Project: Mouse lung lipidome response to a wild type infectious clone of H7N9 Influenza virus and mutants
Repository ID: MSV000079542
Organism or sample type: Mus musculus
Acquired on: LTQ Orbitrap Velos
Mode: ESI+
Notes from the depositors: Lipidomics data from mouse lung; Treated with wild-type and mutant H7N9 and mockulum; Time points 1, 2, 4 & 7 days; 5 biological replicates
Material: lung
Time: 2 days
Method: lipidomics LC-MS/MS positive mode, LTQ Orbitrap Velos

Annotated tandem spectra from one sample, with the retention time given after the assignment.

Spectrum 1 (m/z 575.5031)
[575.5032]=100 "precursor"; [263.2368]=16 "C18H31O+"; [245.2265]=5 "C18H29+"; [239.2368]=14 "C16H31O+"; [175.1479]=6 "C13H19+"; [163.1482]=7 "C12H19+"; [161.1324]=8 "C12H17+"; [151.1483]=7 "C11H19+"; [149.1323]=7 "C11H17+"; [147.1169]=6 "C11H15+"; [137.1326]=15 "C10H17+"; [135.1169]=13 "C10H15+"; [133.1012]=10 "C10H13+"; [123.1168]=31 "C9H15+"; [121.1011]=15 "C9H13+"; [119.0854]=5 "C9H11+"; [109.1013]=45 "C8H13+"; [107.0857]=10 "C8H11+"; [97.1013]=15 "C7H13+"; [95.0857]=70 "C7H11+"; [93.0701]=11 "C7H9+"; [91.0544]=5 "C7H7+"
Spectrum 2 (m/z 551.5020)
[551.5028]=100 "precursor"; [495.2661]=3; [439.2020]=2; [239.2369]=26 "C16H31O+"; [221.2262]=6 "C16H29+"; [179.1795]=1; [165.1637]=3 "C12H21+"; [151.1481]=4 "C11H19+"; [139.1482]=1; [137.1325]=9 "C10H17+"; [125.1326]=3 "C9H17+"; [123.1168]=21 "C9H15+"; [111.1169]=6 "C8H15+"; [109.1013]=34 "C8H13+"; [97.1013]=15 "C7H13+"; [95.0857]=48 "C7H11+"
Spectrum 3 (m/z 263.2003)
[263.2005]=100 "precursor"; [245.1900]=12 "C17H25O+ (H2O lost)"; [227.1793]=7 "C17H23+ (2 H2O lost)"; [221.1534]=5 "C14H21O2+ (C3H6 lost)"; [207.1378]=8 "C13H19O2+ (C4H8 lost)"; [203.1792]=10 "C15H23+ (C2H4O2 lost)"; [193.1222]=7 "C12H17O2+ (C5H10 lost)"; [179.1067]=4 "C11H15O2+ (C6H12 lost)"; [175.1116]=4 "C12H15O+ (C5H12O lost)"; [163.1479]=5 "C12H19+"; [161.1324]=8 "C12H17+"; [161.0961]=4 "C11H13O+"; [149.1325]=8 "C11H17+"; [147.1169]=6 "C11H15+"; [135.1169]=8 "C10H15+"; [133.1012]=5 "C10H13+"; [121.1012]=8 "C9H13+"; [119.0856]=4 "C9H11+"; [109.1013]=4 "C8H13+"; [107.0856]=4 "C8H11+"; [95.0856]=3 "C7H11+"; [93.0700]=5 "C7H9+"
Spectrum 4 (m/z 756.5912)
[697.4757]=8; [573.4849]=27; [551.5026]=22 "C35H67O4+"; [441.2376]=3; [390.2768]=18 "C20H41NO4P+"; [367.3207]=100 "C23H43O3+"; [339.2895]=7 "C21H39O3+"; [293.2841]=4; [292.3000]=9 "C20H38N+"; [184.0732]=10 "C5H15NO4P+"; [146.9818]=48; [135.1168]=3; [123.1168]=2; [121.1012]=2; [109.1012]=4; [97.1013]=3; [95.0856]=5 "C7H11+"
Spectrum 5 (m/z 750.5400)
[609.5234]=11 "C41H69O3+"; [390.2767]=13 "C20H41NO4P+"; [387.2888]=100 "C25H39O3+"; [386.2772]=26; [385.2740]=13 "C25H37O3+"; [365.2640]=8; [364.2610]=25 "C18H39NO4P+"; [361.2738]=26 "C23H37O3+"; [292.2998]=8 "C20H38N+"; [266.2842]=21 "C18H36N+"; [184.0732]=82 "C5H15NO4P+"; [147.1169]=7 "C11H15+"; [133.1012]=12 "C10H13+"; [131.0855]=10 "C10H11+"; [121.1012]=11 "C9H13+"; [119.0856]=14 "C9H11+"; [109.1013]=8 "C8H13+"; [107.0856]=11 "C8H11+"; [105.0700]=9 "C8H9+"; [95.0856]=15 "C7H11+"; [93.0700]=13 "C7H9+"; [91.0544]=12 "C7H7+"
Spectrum 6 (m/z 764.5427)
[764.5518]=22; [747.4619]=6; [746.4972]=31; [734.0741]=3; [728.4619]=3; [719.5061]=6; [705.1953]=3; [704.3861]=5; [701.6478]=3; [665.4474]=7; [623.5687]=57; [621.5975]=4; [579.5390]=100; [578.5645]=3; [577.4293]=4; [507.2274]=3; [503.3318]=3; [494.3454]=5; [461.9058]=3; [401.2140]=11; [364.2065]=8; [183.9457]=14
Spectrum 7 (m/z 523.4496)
[267.2104]=100 "C20H27+"; [225.1635]=3; [211.1477]=16 "C16H19+"; [199.1475]=2; [197.1321]=12 "C15H17+"; [185.1322]=7 "C14H17+"; [183.1165]=5 "C14H15+"; [173.1323]=3; [171.1165]=5 "C13H15+"; [169.1009]=4; [159.1167]=3; [157.1011]=4; [145.1013]=3; [123.1168]=4 "C9H15+"; [119.0855]=3; [109.1012]=2
Spectrum 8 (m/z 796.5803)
[655.5648]=82 "C43H75O4+"; [358.3104]=5 "C24H40NO+"; [341.3049]=5 "C21H41O3+"; [267.2679]=4; [203.1791]=6 "C15H23+"; [185.0768]=5; [184.0731]=100 "C5H15NO4P+"; [147.1169]=3; [146.9818]=3; [133.1011]=5 "C10H13+"; [131.0853]=3; [124.9997]=3; [123.1168]=4; [121.1011]=3; [119.0855]=7 "C9H11+"; [109.1012]=6 "C8H13+"; [107.0856]=3; [105.0699]=5 "C8H9+"; [97.1012]=4; [95.0856]=9 "C7H11+"; [93.0699]=4; [91.0543]=5 "C7H7+"
Spectrum 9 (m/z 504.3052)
[375.1705]=17; [363.2890]=100 "C23H39O3+"; [332.2946]=21 "C22H38NO+"; [289.2506]=6; [240.0994]=8 "C8H19NO5P+"; [184.0734]=11 "C5H15NO4P+"; [181.0259]=7 "C5H10O5P+"; [175.1479]=6 "C13H19+"; [174.1277]=34 "C12H16N+"; [133.1015]=8 "C10H13+"; [124.9995]=6 "C2H6O4P+"; [123.1170]=7 "C9H15+"; [123.0805]=6 "C8H11O+"; [121.1010]=14 "C9H13+"; [119.0852]=8 "C9H11+"; [109.1015]=9 "C8H13+"; [107.0857]=10 "C8H11+"; [104.1070]=19 "C5H14NO+"; [100.1121]=19 "C6H14N+"; [98.9839]=6 "H4O4P+"; [95.0857]=21 "C7H11+"; [93.0700]=10 "C7H9+"
Spectrum 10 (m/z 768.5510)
[725.5095]=14 "C39H75NaO8P+ (C2H5N lost)"; [709.5146]=4; [627.5325]=100 "C39H72NaO4+"; [605.5503]=67; [441.2375]=7 "C21H39NaO6P+"; [341.3051]=34 "C21H41O3+"; [330.2784]=3; [267.2685]=3; [265.2533]=3; [203.1792]=6 "C15H23+"; [184.0732]=61; [164.0083]=73 "C2H8NNaO4P+"; [146.9818]=6 "C2H5NaO4P+"; [145.9978]=4; [133.1012]=3; [123.1169]=3; [121.1012]=4; [120.9662]=43; [119.0857]=5 "C9H11+"; [109.1013]=5 "C8H13+"; [97.1014]=5 "C7H13+"; [95.0857]=8 "C7H11+"
Spectrum 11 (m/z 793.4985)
[621.4847]=23; [599.5019]=8; [576.5062]=13; [575.5040]=2; [549.4865]=3; [537.2578]=2; [313.2736]=10 "C19H37O3+"; [198.9739]=3; [195.0026]=100 "C3H9NaO6P+"; [176.9921]=4 "C3H7NaO5P+"; [95.0856]=3
Spectrum 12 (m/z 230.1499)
[230.1500]=76 "precursor"; [213.1233]=9 "C10H17N2O3+ (NH3 lost)"; [198.1236]=100 "C9H16N3O2+ (CH4O lost)"; [155.1180]=13 "C8H15N2O+ (C2H5NO2 lost)"; [130.0863]=9 "C6H12NO2+"; [116.0708]=76 "C5H10NO2+"; [113.0712]=3
Spectrum 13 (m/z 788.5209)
[647.5024]=100 "C43H67O4+"; [603.5337]=11 "C39H71O4+"; [354.2790]=6 "C24H36NO+"; [337.2734]=9 "C21H37O3+"; [263.2368]=9 "C18H31O+"; [184.0731]=87 "C5H15NO4P+"; [161.1324]=6 "C12H17+"; [147.1167]=6 "C11H15+"; [145.1012]=7 "C11H13+"; [135.1168]=6 "C10H15+"; [133.1012]=10 "C10H13+"; [131.0855]=11 "C10H11+"; [123.1168]=7 "C9H15+"; [121.1012]=10 "C9H13+"; [119.0855]=12 "C9H11+"; [117.0699]=9 "C9H9+"; [109.1012]=10 "C8H13+"; [107.0856]=8 "C8H11+"; [105.0699]=9 "C8H9+"; [95.0856]=16 "C7H11+"; [93.0700]=12 "C7H9+"; [91.0543]=12 "C7H7+"
Spectrum 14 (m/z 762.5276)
[744.5544]=6; [727.0433]=2; [717.6315]=2; [621.4984]=18 "C38H70O4P+"; [577.5120]=100; [481.2760]=4; [183.9798]=16
Spectrum 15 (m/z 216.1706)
[216.1706]=100 "precursor"; [199.1440]=9 "C10H19N2O2+ (NH3 lost)"; [187.1440]=8 "C9H19N2O2+ (CH3N lost)"; [185.1283]=89 "C9H17N2O2+ (CH5N lost)"; [173.1284]=6 "C8H17N2O2+ (C2H5N lost)"; [159.1129]=4 "C7H15N2O2+ (C3H7N lost)"; [147.1128]=36 "C6H15N2O2+ (C4H7N lost)"; [145.0973]=3; [141.1387]=30 "C8H17N2+ (C2H5NO2 lost)"; [130.0863]=8 "C6H12NO2+ (C4H10N2 lost)"; [128.0707]=46 "C6H10NO2+ (C4H12N2 lost)"; [116.0707]=46 "C5H10NO2+"; [110.0966]=68 "C7H12N+"
Spectrum 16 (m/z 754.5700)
[613.5559]=11 "C41H73O3+"; [571.4693]=8; [392.2921]=21 "C20H43NO4P+"; [391.3201]=100 "C25H43O3+"; [390.3075]=7; [367.3205]=9 "C23H43O3+"; [365.3047]=28 "C23H41O3+"; [364.2609]=19 "C18H39NO4P+"; [363.2889]=94 "C23H39O3+"; [362.2766]=13; [361.2737]=7 "C23H37O3+"; [294.3151]=14 "C20H40N+"; [266.2841]=10 "C18H36N+"; [146.9816]=9; [135.1168]=7 "C10H15+"; [133.1010]=7 "C10H13+"; [121.1011]=11 "C9H13+"; [119.0855]=7 "C9H11+"; [109.1012]=14 "C8H13+"; [107.0855]=10 "C8H11+"; [95.0856]=19 "C7H11+"; [93.0699]=8 "C7H9+"
Spectrum 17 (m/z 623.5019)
[623.5030]=30 "precursor"; [184.0730]=58 "C9H12O4+•"; [169.1010]=13 "C13H13+"; [159.1166]=25 "C12H15+"; [157.1010]=14 "C12H13+"; [147.1167]=16 "C11H15+"; [145.1011]=44 "C11H13+"; [143.0855]=23 "C11H11+"; [133.1011]=32 "C10H13+"; [131.0854]=74 "C10H11+"; [129.0698]=27 "C10H9+"; [123.1168]=29 "C9H15+"; [121.1012]=18 "C9H13+"; [119.0854]=60 "C9H11+"; [117.0699]=61 "C9H9+"; [109.1012]=58 "C8H13+"; [107.0856]=31 "C8H11+"; [105.0699]=63 "C8H9+"; [97.1012]=21 "C7H13+"; [95.0856]=100 "C7H11+"; [93.0700]=62 "C7H9+"; [91.0543]=82 "C7H7+"
Spectrum 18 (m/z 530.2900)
[389.2674]=95 "C24H37O4+"; [359.2064]=13; [330.2801]=11 "C22H36NO+"; [291.2312]=8 "C19H31O2+"; [269.2262]=19 "C20H29+"; [225.1113]=7 "C12H17O4+"; [203.1793]=28 "C15H23+"; [157.1010]=6 "C12H13+"; [157.0496]=23 "C7H9O4+"; [133.1013]=11 "C10H13+"; [133.0858]=10 "C6H13O3+"; [131.0858]=8 "C10H11+"; [121.1015]=9 "C9H13+"; [119.0856]=17 "C9H11+"; [117.0700]=7 "C9H9+"; [107.0855]=8 "C8H11+"; [105.0700]=9 "C8H9+"; [103.0391]=100 "C4H7O3+"; [100.1121]=6 "C6H14N+"; [95.0857]=8 "C7H11+"; [93.0701]=7 "C7H9+"; [91.0542]=7 "C7H7+"
Spectrum 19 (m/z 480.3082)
[446.8643]=3; [421.2608]=51; [420.2600]=14; [419.2576]=3; [355.3615]=3; [339.2894]=100 "C21H39O3+"; [262.9303]=3; [209.9942]=3; [184.9750]=2; [184.0730]=11 "C5H15NO4P+"; [183.0293]=4; [181.0257]=4 "C5H10O5P+"; [165.0191]=4 "C8H5O4+"; [163.0142]=8; [144.8589]=3; [125.9147]=3; [109.1003]=4; [108.0745]=3; [104.1074]=6 "C5H14NO+"; [95.0856]=6 "C7H11+"
Spectrum 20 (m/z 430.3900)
[430.3888]=100 "precursor"; [412.3791]=3 "C25H50NO3+ (H2O lost)"; [360.0287]=8; [359.0284]=2; [342.0181]=6; [341.0181]=1; [311.2938]=2; [297.2789]=37 "C19H37O2+"; [174.1487]=45 "C9H20NO2+"; [156.1383]=5 "C9H18NO+"; [149.0447]=2; [100.1121]=1; [98.9842]=2
Spectrum 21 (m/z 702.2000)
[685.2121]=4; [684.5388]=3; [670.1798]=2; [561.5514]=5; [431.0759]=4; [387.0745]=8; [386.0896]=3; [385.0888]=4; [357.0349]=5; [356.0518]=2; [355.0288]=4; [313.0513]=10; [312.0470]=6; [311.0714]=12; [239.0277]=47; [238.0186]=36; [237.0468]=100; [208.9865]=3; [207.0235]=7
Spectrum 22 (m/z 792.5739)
[775.5522]=7; [774.5402]=15 "C42H79O10P+•"; [760.5851]=5; [747.6909]=4; [734.6293]=6; [732.4614]=3; [729.4651]=6; [669.5999]=17 "C41H81O6+"; [651.5884]=22; [617.6827]=3; [608.2467]=5; [607.5629]=100; [606.5861]=14; [605.5344]=13 "C35H73O7+"; [575.5847]=11; [538.2909]=3; [537.2748]=3; [516.3140]=5; [509.3305]=5; [385.2870]=4 "C22H42O3P+"; [198.9158]=9; [183.9808]=26
Spectrum 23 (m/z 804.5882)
[420.3242]=39 "C22H47NO4P+"; [385.2741]=87 "C25H37O3+"; [322.3471]=90 "C22H44N+"; [184.0733]=100 "C5H15NO4P+"; [164.0083]=14; [159.1169]=11 "C12H15+"; [147.1168]=12 "C11H15+"; [145.1013]=19 "C11H13+"; [135.1170]=10 "C10H15+"; [133.1013]=24 "C10H13+"; [131.0856]=30 "C10H11+"; [129.0699]=10 "C10H9+"; [121.1013]=19 "C9H13+"; [120.9663]=28; [119.0856]=32 "C9H11+"; [117.0701]=21 "C9H9+"; [109.1014]=11 "C8H13+"; [107.0857]=25 "C8H11+"; [105.0700]=33 "C8H9+"; [95.0857]=29 "C7H11+"; [93.0701]=40 "C7H9+"; [91.0544]=44 "C7H7+"
Spectrum 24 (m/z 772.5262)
[388.2607]=27 "C20H39NO4P+"; [385.2737]=100 "C25H37O3+"; [290.2840]=18 "C20H36N+"; [185.0769]=6; [184.0731]=55 "C5H15NO4P+"; [161.1325]=4; [159.1167]=4 "C12H15+"; [147.1168]=5 "C11H15+"; [145.1012]=8 "C11H13+"; [135.1168]=4; [133.1012]=8 "C10H13+"; [131.0855]=12 "C10H11+"; [129.0698]=4 "C10H9+"; [121.1012]=8 "C9H13+"; [119.0855]=12 "C9H11+"; [117.0700]=9 "C9H9+"; [109.1013]=5 "C8H13+"; [107.0856]=9 "C8H11+"; [105.0699]=11 "C8H9+"; [95.0856]=10 "C7H11+"; [93.0700]=14 "C7H9+"; [91.0543]=14 "C7H7+"

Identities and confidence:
1 (575.5031): Composition C37H67O4+; not identified further. Estimated probability 0.99. Retention time: 40.26 min.
2 (551.5020): Composition C35H67O4+; not identified further. Estimated probability 1.00. Retention time: 59.61 min.
3 (263.2003): Composition C17H27O2+; not identified further. Estimated probability 1.00. Retention time: 7.65 min.
4 (756.5912): Composition C43H83NO7P+; not identified further. Retention time: 60.09 min.
5 (750.5400): Composition C43H77NO7P+; not identified further. Estimated probability 1.00. Retention time: 54.27 min.
6 (764.5427): PS 34:0, C40H78NO10P, [M+H]+; phosphatidylserine by its class-specific fragments. Only the total of carbons and double bonds is known. Retention time: 43.76 min.
7 (523.4496): Composition C36H59O2+; not identified further. Estimated probability 0.96. Retention time: 57.95 min.
8 (796.5803): Composition C45H83NO8P+; not identified further. Likely class: Glycerophospholipids. Retention time: 57.67 min.
9 (504.3052): The ion is best explained as C25H47NO7P+. Retention time: 17.30 min.
10 (768.5510): Composition C41H80NNaO8P+; not identified further. Likely class: Glycerophospholipids. Retention time: 58.27 min.
11 (793.4985): Ion C42H75NaO10P+, likely [M+Na]+ of C42H75O10P; structure open. Retention time: 41.76 min.
12 (230.1499): Composition C10H20N3O3+; not identified further. Estimated probability 0.98. Retention time: 3.78 min.
13 (788.5209): Composition C45H75NO8P+; not identified further. Retention time: 48.37 min.
14 (762.5276): Ion C40H77NO10P+, likely [M+H]+ of C40H76NO10P; structure open. Retention time: 36.10 min.
15 (216.1706): Composition C10H22N3O2+; not identified further. Estimated probability 0.97. Retention time: 3.75 min.
16 (754.5700): [M+H]+ of PE O-38:4, C43H80NO7P. Estimated probability 0.96. Retention time: 58.54 min.
17 (623.5019): Formula only (level 4): ion C41H67O4+; adduct uncertain. Retention time: 51.47 min.
18 (530.2900): Ion C26H45NO8P+, likely [M+H]+ of C26H44NO8P; structure open. Retention time: 15.83 min.
Structure candidates for C26H44NO8P [M+H]+, most likely first: CCCCCC=CCC=CCC=CCC=CCCCC(=O)OCC(COP(=O)(O)OCCN)OC=O (in silico): 0.07 | CCCCCC=CCC=CCC=CCC=CCCCC(=O)OC(COC=O)COP(=O)(O)OCCN (in silico): 0.06 | something else: 0.87
19 (480.3082): Composition C23H47NO7P+; not identified further. Likely class: Glycerophospholipids. Estimated probability 0.95. Retention time: 18.09 min.
20 (430.3900): Ion C25H52NO4+, likely [M+H]+ of C25H51NO4; structure open. Likely class: Fatty Acyls. Retention time: 30.90 min.
Structure candidates for C25H51NO4 [M+H]+, most likely first: CCCCCCCCCCCCCCCC(=O)OC(C)CN(CC(C)O)CC(C)O (in silico): 0.17 | something else: 0.83
21 (702.2000): Formula only (level 4): C31H35ClF3N3O10, [M+H]+. Retention time: 55.99 min.
22 (792.5739): Fragments are those of a phosphatidylserine. Mass fits PS 36:0, C42H82NO10P, as [M+H]+. Retention time: 48.14 min.
23 (804.5882): Composition C47H83NO7P+; not identified further. Estimated probability 1.00. Retention time: 59.65 min.
24 (772.5262): Composition C45H75NO7P+; not identified further. Estimated probability 0.99. Retention time: 50.89 min.
